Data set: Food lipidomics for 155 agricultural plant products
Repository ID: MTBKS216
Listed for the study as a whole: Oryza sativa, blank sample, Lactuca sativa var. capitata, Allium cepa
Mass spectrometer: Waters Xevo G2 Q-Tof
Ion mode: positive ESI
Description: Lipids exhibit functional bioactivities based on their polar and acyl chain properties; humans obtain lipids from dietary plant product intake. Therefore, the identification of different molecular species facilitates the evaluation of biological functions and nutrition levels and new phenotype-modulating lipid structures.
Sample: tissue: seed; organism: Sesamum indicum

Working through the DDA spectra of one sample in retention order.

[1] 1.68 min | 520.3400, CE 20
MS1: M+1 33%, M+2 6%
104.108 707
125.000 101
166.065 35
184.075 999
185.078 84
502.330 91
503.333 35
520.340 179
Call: [M+H]+ of LPC 18:2, C26H50NO7P (rule-based lipid annotation). Double-bond position and branching are not determined.
Fragment ions: 520.340 C26H51NO7P+ (precursor); 502.330 C26H49NO6P+ loss of H2O; 125.000 C2H6O4P+; 104.108 C5H14NO+

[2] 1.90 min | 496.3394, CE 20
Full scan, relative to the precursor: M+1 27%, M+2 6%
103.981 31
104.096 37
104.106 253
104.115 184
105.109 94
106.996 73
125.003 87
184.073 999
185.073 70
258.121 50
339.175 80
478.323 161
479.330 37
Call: LPC 16:0, C24H50NO7P, [M+H]+; lysophosphatidylcholine by its class-specific fragments.
Fragment ions: 184.073 C5H15NO4P+; 104.106 C5H14NO+

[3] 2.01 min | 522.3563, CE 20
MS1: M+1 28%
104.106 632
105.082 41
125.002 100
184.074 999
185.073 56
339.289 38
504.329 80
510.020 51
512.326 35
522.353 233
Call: LPC 18:1, C26H52NO7P, [M+H]+; lysophosphatidylcholine by its class-specific fragments. Double-bond position and branching are not determined.
Fragment ions: 522.353 C26H53NO7P+ (precursor); 184.074 C5H15NO4P+; 104.106 C5H14NO+

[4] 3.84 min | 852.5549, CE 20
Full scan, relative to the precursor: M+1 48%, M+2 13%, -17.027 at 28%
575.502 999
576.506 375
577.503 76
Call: phosphatidylinositol; PI 34:2; C43H79O13P; [M+NH4]+.
Fragment ions: 577.503 C33H69O7+; 575.502 C37H67O4+

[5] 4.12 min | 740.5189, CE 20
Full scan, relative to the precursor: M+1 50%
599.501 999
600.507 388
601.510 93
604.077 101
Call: phosphatidylethanolamine; PE 36:4; C41H74NO8P; [M+H]+.
Fragment ions: 599.501 C39H67O4+ loss of C2H8NO4P

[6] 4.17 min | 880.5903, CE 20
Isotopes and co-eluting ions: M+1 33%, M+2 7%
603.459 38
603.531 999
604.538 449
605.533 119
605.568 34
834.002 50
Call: Lipid: PI 36:2 (C45H83O13P, [M+NH4]+).

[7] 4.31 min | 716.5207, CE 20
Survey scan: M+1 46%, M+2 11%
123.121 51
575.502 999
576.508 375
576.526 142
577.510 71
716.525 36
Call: Lipid: PE 34:2 (C39H74NO8P, [M+H]+).
Fragment ions: 716.525 C39H75NO8P+ (precursor); 575.502 C37H67O4+ loss of C2H8NO4P

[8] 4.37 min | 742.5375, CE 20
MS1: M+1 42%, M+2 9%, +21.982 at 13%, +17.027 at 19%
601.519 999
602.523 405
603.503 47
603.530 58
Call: PE 36:3, C41H76NO8P, [M+H]+; phosphatidylethanolamine by its class-specific fragments.
Fragment ions: 603.503 C38H67O5+ loss of C3H10NO3P; 601.519 C39H69O4+ loss of C2H8NO4P

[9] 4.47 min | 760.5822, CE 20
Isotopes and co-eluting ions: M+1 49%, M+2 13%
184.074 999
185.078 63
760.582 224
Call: C42H83NO8P+; most likely C42H82NO8P as [M+H]+. No structure assigned. Likely class: Glycerophospholipids. Confidence 0.96.
Fragment ions: 760.582 C42H83NO8P+ (precursor); 184.074 C5H15NO4P+

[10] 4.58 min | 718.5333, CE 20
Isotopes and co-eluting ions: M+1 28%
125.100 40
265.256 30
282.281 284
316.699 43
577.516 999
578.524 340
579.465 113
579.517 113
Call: [M+H]+ of PE 34:1, C39H76NO8P (rule-based lipid annotation).
Fragment ions: 578.524 C33H73NO4P+ loss of C6H4O4; 577.516 C37H69O4+ loss of C2H8NO4P; 282.281 C18H36NO+

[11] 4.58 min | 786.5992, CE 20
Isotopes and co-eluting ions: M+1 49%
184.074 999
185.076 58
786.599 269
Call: Composition C44H85NO8P+; not identified further. Likely class: Glycerophospholipids. Confidence 1.00.
Fragment ions: 786.599 C44H85NO8P+ (precursor); 184.074 C5H15NO4P+

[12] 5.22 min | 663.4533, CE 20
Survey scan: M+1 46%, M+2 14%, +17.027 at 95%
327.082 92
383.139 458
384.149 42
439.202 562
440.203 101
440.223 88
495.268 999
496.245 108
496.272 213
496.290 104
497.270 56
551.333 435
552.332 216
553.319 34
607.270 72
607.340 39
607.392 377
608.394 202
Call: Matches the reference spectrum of Tris(2,4-di-tert-butylphenyl)phosphate. Formula C42H63O4P, ion [M+H]+, structure CC(C)(C)c1ccc(OP(=O)(Oc2ccc(C(C)(C)C)cc2C(C)(C)C)Oc2ccc(C(C)(C)C)cc2C(C)(C)C)c(C(C)(C)C)c1. Compound class: Organic acids and derivatives / Organic phosphoric acids and derivatives.
Fragment ions: 607.392 C38H56O4P+ loss of C4H8; 495.268 C30H40O4P+ loss of C12H24; 439.202 C26H32O4P+; 383.139 C22H24O4P+

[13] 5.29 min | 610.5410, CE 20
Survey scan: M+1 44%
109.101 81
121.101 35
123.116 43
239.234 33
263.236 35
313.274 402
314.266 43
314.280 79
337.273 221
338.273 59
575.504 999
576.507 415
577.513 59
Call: Head-group and chain ions give diacylglycerol: DG 16:0_18:2, C37H68O5, [M+NH4]+.
Fragment ions: 575.504 C37H67O4+ loss of H2O + NH3; 337.273 C21H37O3+; 313.274 C19H37O3+; 123.116 C9H15+; 109.101 C8H13+

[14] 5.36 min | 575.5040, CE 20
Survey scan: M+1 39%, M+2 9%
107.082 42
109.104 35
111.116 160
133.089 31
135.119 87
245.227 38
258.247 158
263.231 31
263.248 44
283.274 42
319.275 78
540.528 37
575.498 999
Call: Unknown.

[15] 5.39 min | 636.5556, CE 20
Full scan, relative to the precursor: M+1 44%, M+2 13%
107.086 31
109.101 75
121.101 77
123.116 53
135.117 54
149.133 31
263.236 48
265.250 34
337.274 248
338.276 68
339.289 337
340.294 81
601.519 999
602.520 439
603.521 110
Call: Fragments are those of a diacylglycerol. Mass fits DG 18:1_18:2, C39H70O5, as [M+NH4]+.
Fragment ions: 601.519 C39H69O4+ loss of H2O + NH3; 339.289 C21H39O3+; 337.274 C21H37O3+; 263.236 C18H31O+; 135.117 C10H15+; 123.116 C9H15+; 121.101 C9H13+; 109.101 C8H13+

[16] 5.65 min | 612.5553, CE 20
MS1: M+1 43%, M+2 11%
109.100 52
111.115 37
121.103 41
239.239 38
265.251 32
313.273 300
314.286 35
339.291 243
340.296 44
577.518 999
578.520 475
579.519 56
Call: Lipid: DG 16:0_18:1 (C37H70O5, [M+NH4]+). Chain lengths come from the fragments; sn-positions and double-bond positions are open.
Fragment ions: 577.518 C37H69O4+ loss of H2O + NH3; 339.291 C21H39O3+; 313.273 C19H37O3+; 109.100 C8H13+

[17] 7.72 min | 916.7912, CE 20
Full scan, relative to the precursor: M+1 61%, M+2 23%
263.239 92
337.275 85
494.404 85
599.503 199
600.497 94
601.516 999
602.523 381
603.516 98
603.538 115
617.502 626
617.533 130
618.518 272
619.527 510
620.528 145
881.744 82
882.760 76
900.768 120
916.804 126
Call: Composition C57H106NO7+; not identified further. Likely class: Glycerolipids. Confidence 1.00.
Fragment ions: 916.804 C57H106NO7+ (precursor); 900.768 C56H102NO7+ loss of CH4; 882.760 C56H100NO6+ loss of CH6O; 619.527 C39H71O5+; 617.533 C36H73O7+; 603.538 C39H71O4+; 603.516 C35H71O7+; 601.516 C39H69O4+; 600.497 C38H66NO4+; 599.503 C39H67O4+; 494.404 C26H56NO7+; 337.275 C21H37O3+

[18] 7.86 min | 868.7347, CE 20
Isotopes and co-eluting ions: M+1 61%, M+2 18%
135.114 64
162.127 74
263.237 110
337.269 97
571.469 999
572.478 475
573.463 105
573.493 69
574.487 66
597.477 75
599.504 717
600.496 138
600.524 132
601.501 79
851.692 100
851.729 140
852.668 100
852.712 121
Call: Level 3: TG 52:6 | C55H94O6 | [M+NH4]+. Sum composition; the individual chains are not resolved.
Fragment ions: 852.712 C54H94NO6+ loss of CH4; 600.524 C35H70NO6+; 600.496 C38H66NO4+; 599.504 C39H67O4+; 574.487 C36H64NO4+; 571.469 C37H63O4+; 263.237 C18H31O+; 162.127 C11H16N+

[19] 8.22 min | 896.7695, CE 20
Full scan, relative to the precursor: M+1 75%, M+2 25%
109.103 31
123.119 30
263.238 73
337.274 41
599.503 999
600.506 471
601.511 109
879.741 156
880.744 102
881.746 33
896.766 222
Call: Level 3: TG 54:6 | C57H98O6 | [M+NH4]+.
Fragment ions: 896.766 C57H102NO6+ (precursor); 880.744 C56H98NO6+ loss of CH4; 879.741 C57H99O6+ loss of NH3; 599.503 C39H67O4+; 337.274 C21H37O3+; 263.238 C18H31O+

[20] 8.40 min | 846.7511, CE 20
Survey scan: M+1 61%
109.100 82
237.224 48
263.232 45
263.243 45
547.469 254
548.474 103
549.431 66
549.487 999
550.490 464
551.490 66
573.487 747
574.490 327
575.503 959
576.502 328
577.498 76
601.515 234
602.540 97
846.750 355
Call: Composition C53H100NO6+; not identified further. Likely class: Glycerolipids. Confidence 0.99.
Fragment ions: 846.750 C53H100NO6+ (precursor); 602.540 C35H72NO6+; 601.515 C39H69O4+; 576.502 C36H66NO4+; 575.503 C37H67O4+; 573.487 C37H65O4+; 549.487 C35H65O4+; 547.469 C35H63O4+; 109.100 C8H13+

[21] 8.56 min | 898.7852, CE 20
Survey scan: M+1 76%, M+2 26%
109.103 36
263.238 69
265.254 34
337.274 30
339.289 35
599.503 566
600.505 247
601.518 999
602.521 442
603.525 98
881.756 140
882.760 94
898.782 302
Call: Level 3: TG 54:5 | C57H100O6 | [M+NH4]+.
Fragment ions: 898.782 C57H104NO6+ (precursor); 882.760 C56H100NO6+ loss of CH4; 881.756 C57H101O6+ loss of NH3; 601.518 C39H69O4+; 599.503 C39H67O4+; 263.238 C18H31O+

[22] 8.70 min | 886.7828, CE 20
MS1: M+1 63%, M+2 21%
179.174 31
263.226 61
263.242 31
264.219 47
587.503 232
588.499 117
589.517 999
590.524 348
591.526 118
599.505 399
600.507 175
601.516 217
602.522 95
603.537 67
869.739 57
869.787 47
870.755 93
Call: [M+NH4]+ of TG 53:4, C56H100O6 (rule-based lipid annotation).
Fragment ions: 870.755 C55H100NO6+ loss of CH4; 603.537 C39H71O4+; 601.516 C39H69O4+; 599.505 C39H67O4+; 589.517 C38H69O4+; 588.499 C37H66NO4+; 587.503 C38H67O4+; 264.219 C13H30NO4+

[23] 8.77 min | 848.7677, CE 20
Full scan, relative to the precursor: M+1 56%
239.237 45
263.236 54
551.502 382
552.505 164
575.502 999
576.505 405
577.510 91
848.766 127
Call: [M+NH4]+ of TG 50:2, C53H98O6 (rule-based lipid annotation).
Fragment ions: 848.766 C53H102NO6+ (precursor); 575.502 C37H67O4+; 551.502 C35H67O4+; 263.236 C18H31O+; 239.237 C16H31O+

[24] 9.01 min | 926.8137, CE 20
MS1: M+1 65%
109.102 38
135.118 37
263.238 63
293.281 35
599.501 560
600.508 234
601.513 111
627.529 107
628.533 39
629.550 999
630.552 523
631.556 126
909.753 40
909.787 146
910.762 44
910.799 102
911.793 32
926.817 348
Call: [M+NH4]+ of TG 56:5, C59H104O6 (rule-based lipid annotation).
Fragment ions: 926.817 C59H108NO6+ (precursor); 909.787 C59H105O6+ loss of NH3; 629.550 C41H73O4+; 599.501 C39H67O4+; 263.238 C18H31O+

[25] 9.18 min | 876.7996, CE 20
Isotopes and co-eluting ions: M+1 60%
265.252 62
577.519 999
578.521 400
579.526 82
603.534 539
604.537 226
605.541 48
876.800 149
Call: [M+NH4]+ of TG 52:2, C55H102O6 (rule-based lipid annotation).
Fragment ions: 876.800 C55H106NO6+ (precursor); 603.534 C39H71O4+; 577.519 C37H69O4+; 265.252 C18H33O+

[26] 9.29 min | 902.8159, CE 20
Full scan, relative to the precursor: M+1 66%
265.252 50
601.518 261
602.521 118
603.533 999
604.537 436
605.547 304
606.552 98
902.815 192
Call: triacylglycerol; TG 54:3; C57H104O6; [M+NH4]+.
Fragment ions: 902.815 C57H108NO6+ (precursor); 605.547 C39H73O4+; 603.533 C39H71O4+; 601.518 C39H69O4+; 265.252 C18H33O+

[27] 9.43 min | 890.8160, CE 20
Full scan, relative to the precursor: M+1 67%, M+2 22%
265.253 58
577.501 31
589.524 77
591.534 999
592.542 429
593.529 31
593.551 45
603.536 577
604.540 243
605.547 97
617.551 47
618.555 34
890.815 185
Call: triacylglycerol; TG 53:2; C56H104O6; [M+NH4]+.
Fragment ions: 890.815 C56H108NO6+ (precursor); 617.551 C40H73O4+; 603.536 C39H71O4+; 593.551 C38H73O4+; 591.534 C38H71O4+; 589.524 C38H69O4+; 265.253 C18H33O+

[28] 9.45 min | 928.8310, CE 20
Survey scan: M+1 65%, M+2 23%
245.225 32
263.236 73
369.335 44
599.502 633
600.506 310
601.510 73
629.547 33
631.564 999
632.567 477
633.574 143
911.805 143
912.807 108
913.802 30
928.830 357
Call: Lipid: TG 56:4 (C59H106O6, [M+NH4]+).
Fragment ions: 928.830 C59H110NO6+ (precursor); 912.807 C58H106NO6+ loss of CH4; 911.805 C59H107O6+ loss of NH3; 631.564 C41H75O4+; 599.502 C39H67O4+; 369.335 C23H45O3+; 263.236 C18H31O+

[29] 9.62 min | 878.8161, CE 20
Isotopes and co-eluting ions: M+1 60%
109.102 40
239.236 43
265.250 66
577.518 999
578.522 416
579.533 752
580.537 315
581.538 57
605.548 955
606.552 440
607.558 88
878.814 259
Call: [M+NH4]+ of TG 52:1, C55H104O6 (rule-based lipid annotation).
Fragment ions: 878.814 C55H108NO6+ (precursor); 605.548 C39H73O4+; 579.533 C37H71O4+; 577.518 C37H69O4+; 239.236 C16H31O+
